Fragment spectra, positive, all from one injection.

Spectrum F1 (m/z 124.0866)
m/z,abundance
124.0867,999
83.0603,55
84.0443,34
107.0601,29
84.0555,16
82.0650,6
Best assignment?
Ion formula C6H10N3+; adduct and structure open. Retention 561 s.
Peak formulas, by exact mass: 124.0867: C6H10N3+ precursor; 107.0601: C6H7N2+; 84.0555: C3H6N3+; 83.0603: C4H7N2+; 82.0650: C5H8N+

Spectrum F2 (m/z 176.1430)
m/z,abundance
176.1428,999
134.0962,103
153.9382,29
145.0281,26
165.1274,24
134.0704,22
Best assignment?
Ion formula C12H18N+; adduct and structure open. Retention 563 s.
Peak formulas, by exact mass: 176.1428: C12H18N+ precursor; 134.0962: C9H12N+

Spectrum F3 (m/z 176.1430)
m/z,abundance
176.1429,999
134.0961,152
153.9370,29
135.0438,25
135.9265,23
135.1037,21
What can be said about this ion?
Ion formula C12H18N+; adduct and structure open. Retention 495 s.
Peak formulas, by exact mass: 176.1429: C12H18N+ precursor; 135.1037: C9H13N+•; 134.0961: C9H12N+

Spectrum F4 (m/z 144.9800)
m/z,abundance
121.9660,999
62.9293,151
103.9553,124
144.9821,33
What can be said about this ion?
Unknown. Retention 650 s.

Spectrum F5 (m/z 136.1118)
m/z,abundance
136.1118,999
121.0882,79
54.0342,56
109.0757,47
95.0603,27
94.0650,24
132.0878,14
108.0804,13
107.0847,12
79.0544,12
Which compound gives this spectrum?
Ion formula C9H14N+; adduct and structure open. Retention 702 s.
Peak formulas, by exact mass: 136.1118: C9H14N+ precursor; 121.0882: C8H11N+•; 108.0804: C7H10N+; 107.0847: C8H11+; 94.0650: C6H8N+; 79.0544: C6H7+; 54.0342: C3H4N+

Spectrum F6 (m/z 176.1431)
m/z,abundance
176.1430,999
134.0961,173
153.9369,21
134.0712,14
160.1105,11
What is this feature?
Ion formula C12H18N+; adduct and structure open. Retention 516 s.
Peak formulas, by exact mass: 176.1430: C12H18N+ precursor; 134.0961: C9H12N+

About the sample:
Organism: Rattus
Instrument: Q Exactive
Preparation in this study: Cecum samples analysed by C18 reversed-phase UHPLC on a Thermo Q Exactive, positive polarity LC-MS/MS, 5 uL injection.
Material: cecum
Method: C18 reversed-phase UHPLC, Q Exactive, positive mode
Title: SEED - Rat Cecum
MassIVE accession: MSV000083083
